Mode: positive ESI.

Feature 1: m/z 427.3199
151.0752/999 = C9H11O2+
191.1066/376 = C12H15O2+
149.0957/274 = C10H13O+
205.1222/199 = C13H17O2+
324.3248/135
95.0855/75 = C7H11+
109.1008/69 = C8H13+
123.1166/57 = C9H15+
121.1012/49 = C9H13+
232.9280/48
81.0703/48 = C6H9+
177.0908/43 = C11H13O2+
177.1638/43 = C13H21+
153.1277/43 = C10H17O+
165.0907/43 = C10H13O2+
107.0857/40 = C8H11+
80.9479/40
135.1166/39
90.9770/39
167.7919/34
105.8535/30
119.0846/30
Call: Ion formula C28H43O3+; adduct and structure open. Class: Prenol lipids. It comes off at 413 s.
Candidates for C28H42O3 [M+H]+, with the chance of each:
  0.17 13'-Hydroxy-gamma-tocotrienol, CC(=CCCC(C)=CCCC(C)=CCCC1(C)CCc2cc(O)c(C)c(C)c2O1)CO
  0.83 none of these

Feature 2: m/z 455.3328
455.3343/999 = precursor
115.0365/379 = C3H8NaO3+
363.2868/24 = C21H40NaO3+
95.0853/18 = C7H11+
121.1012/6
109.1011/6
261.1858/5
Call: Ion C24H48NaO6+, likely [M+Na]+ of C24H48O6; structure open. It comes off at 416 s.

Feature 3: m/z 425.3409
189.1637/999 = C14H21+
203.1430/842 = C14H19O+
95.0855/820 = C7H11+
133.1010/680 = C10H13+
175.1481/675 = C13H19+
119.0854/605 = C9H11+
147.1167/600 = C11H15+
109.1011/559 = C8H13+
121.1012/549 = C9H13+
107.0855/536 = C8H11+
97.0648/505 = C6H9O+
173.1324/498 = C13H17+
161.1325/491 = C12H17+
149.1324/455 = C11H17+
177.1275/440 = C12H17O+
81.0699/438 = C6H9+
159.1167/423 = C12H15+
177.1635/404 = C13H21+
105.0699/380 = C8H9+
90.9766/364
407.3302/354 = C29H43O+
135.1166/348 = C10H15+
163.1479/318 = C12H19+
425.3426/290 = precursor
203.1792/280 = C15H23+
187.1481/279 = C14H19+
93.0699/274 = C7H9+
145.1011/257 = C11H13+
201.1634/256 = C15H21+
179.1430/235 = C12H19O+
220.9342/231
207.1740/217 = C14H23O+
199.1482/212 = C15H19+
191.1793/207 = C14H23+
123.1167/197 = C9H15+
215.1793/191 = C16H23+
Call: Ion formula C29H45O2+; adduct and structure open. It comes off at 417 s.

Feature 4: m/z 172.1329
109.1012/999 = C8H13+
87.0441/968 = C4H7O2+
67.0545/551 = C5H7+
149.9404/221
89.0709/195
150.0141/188
72.0446/161
155.1066/156 = C9H15O2+
122.0193/145
83.0856/112 = C6H11+
148.9772/97
131.9297/80
137.0959/71 = C9H13O+
90.9033/69
95.0857/66 = C7H11+
119.0855/65 = C9H11+
110.1046/48
130.9666/48
88.9525/47
81.0699/46 = C6H9+
111.0803/46 = C7H11O+
132.0034/44
86.0600/43
172.1335/42 = precursor
88.0476/37
55.0547/37
130.0609/36
93.0700/22
59.0496/22
107.9504/21
106.9630/20
91.0543/19
71.0494/18
89.9400/17
101.0597/16
69.0705/13
Call: Ion formula C9H18NO2+; adduct and structure open. May be an in-source fragment. It comes off at 418 s.

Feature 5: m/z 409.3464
409.3452/999 = precursor
95.0855/671 = C7H11+
109.1012/624 = C8H13+
391.3350/564 = C29H43+
201.1640/329 = C15H21+
121.1013/311 = C9H13+
107.0855/309 = C8H11+
81.0700/299 = C6H9+
119.0854/287 = C9H11+
149.1323/246 = C11H17+
80.9478/244
189.1629/239 = C14H21+
135.1166/236 = C10H15+
173.1323/231 = C13H17+
215.1793/228 = C16H23+
203.1795/225 = C15H23+
145.1011/222 = C11H13+
175.1476/219 = C13H19+
90.9765/208
241.1958/202 = C18H25+
177.1635/199 = C13H21+
133.1011/195 = C10H13+
147.1166/174 = C11H15+
187.1482/171 = C14H19+
123.1164/156 = C9H15+
159.1165/109 = C12H15+
227.1794/104 = C17H23+
243.2086/98
161.1322/95 = C12H17+
171.1168/92 = C13H15+
259.2045/91 = C18H27O+
191.1790/90 = C14H23+
97.1012/90 = C7H13+
245.1879/85
392.3391/83
93.0698/79 = C7H9+
Call: Ion formula C29H45O+; adduct and structure open. It comes off at 424 s.

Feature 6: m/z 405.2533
95.0856/999 = C7H11+
109.1012/838 = C8H13+
201.1631/780 = C15H21+
133.1010/510 = C10H13+
189.1637/507 = C14H21+
121.1010/498 = C9H13+
107.0856/494 = C8H11+
349.1937/466
215.1794/430 = C16H23+
159.1167/422 = C12H15+
123.1168/420 = C9H15+
135.1169/415 = C10H15+
253.1950/386 = C19H25+
145.1011/374 = C11H13+
119.0856/370 = C9H11+
295.2404/363
81.0700/337 = C6H9+
187.1480/329 = C14H19+
147.1166/321 = C11H15+
203.1793/320 = C15H23+
149.1330/306 = C11H17+
229.1947/305 = C17H25+
161.1326/300 = C12H17+
241.1951/290 = C18H25+
227.1792/265 = C17H23+
163.1483/255 = C12H19+
255.2101/241 = C19H27+
199.1473/217 = C15H19+
105.0698/149 = C8H9+
203.1173/148 = C12H15N2O+
69.0702/147 = C5H9+
80.9477/146
157.1014/143 = C12H13+
143.0853/142 = C11H11+
191.1797/136 = C14H23+
175.1480/136 = C13H19+
Call: Level 4: C26H32N2O2 | [M+H]+. It comes off at 427 s.

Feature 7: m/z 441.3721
95.0855/999 = C7H11+
109.1012/612 = C8H13+
163.1481/542 = C12H19+
203.1794/539 = C15H23+
135.1167/473 = C10H15+
121.1011/440 = C9H13+
107.0855/417 = C8H11+
149.1324/413 = C11H17+
161.1325/371 = C12H17+
111.0804/355 = C7H11O+
175.1481/355 = C13H19+
423.3619/352 = C30H47O+
229.1951/340 = C17H25+
81.0700/339 = C6H9+
189.1636/331 = C14H21+
133.1012/321 = C10H13+
215.1794/319 = C16H23+
177.1638/315 = C13H21+
119.0855/306 = C9H11+
123.1167/283 = C9H15+
201.1636/277 = C15H21+
147.1168/270 = C11H15+
247.2052/259 = C17H27O+
217.1951/232 = C16H25+
441.3726/202 = precursor
159.1168/202 = C12H15+
221.1901/194 = C15H25O+
173.1324/186 = C13H17+
93.0699/182 = C7H9+
187.1481/181 = C14H19+
139.1116/173 = C9H15O+
105.0699/169 = C8H9+
219.1744/166 = C15H23O+
191.1792/162 = C14H23+
195.1743/152 = C13H23O+
145.1010/141 = C11H13+
Call: Ion formula C30H49O2+; adduct and structure open. Class: Prenol lipids. It comes off at 428 s.

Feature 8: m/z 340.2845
340.2846/999 = precursor
60.0447/224 = C2H6NO+
298.2721/214
81.0701/137 = C6H9+
83.0857/133 = C6H11+
97.1012/124 = C7H13+
95.0855/113 = C7H11+
280.2623/100 = C18H34NO+
322.2728/55 = C20H36NO2+
69.0702/55 = C5H9+
80.9481/51
142.1591/45 = C9H20N+
149.1328/42 = C11H17+
55.0548/35 = C4H7+
57.0703/35 = C4H9+
172.1325/34 = C9H18NO2+
133.1013/33 = C10H13+
109.1012/32 = C8H13+
107.0856/32 = C8H11+
90.9765/29
121.1010/28 = C9H13+
119.0855/27 = C9H11+
123.0809/27 = C8H11O+
306.3213/25
175.1492/25
67.0545/24 = C5H7+
245.2278/24
Call: Ion formula C20H38NO3+; adduct and structure open. It comes off at 429 s.

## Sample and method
Sample origin: Mus musculus
Acquired on: Q Exactive
Preparation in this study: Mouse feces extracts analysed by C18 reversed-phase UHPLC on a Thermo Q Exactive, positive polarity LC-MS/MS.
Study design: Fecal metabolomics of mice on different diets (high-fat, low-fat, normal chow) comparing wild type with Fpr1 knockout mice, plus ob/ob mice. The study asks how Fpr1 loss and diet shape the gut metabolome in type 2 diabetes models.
Sample: material: feces; medium: normal chow diet; genotype: ob/ob leptin-deficient
Title: SEED - Fpr1
Tags: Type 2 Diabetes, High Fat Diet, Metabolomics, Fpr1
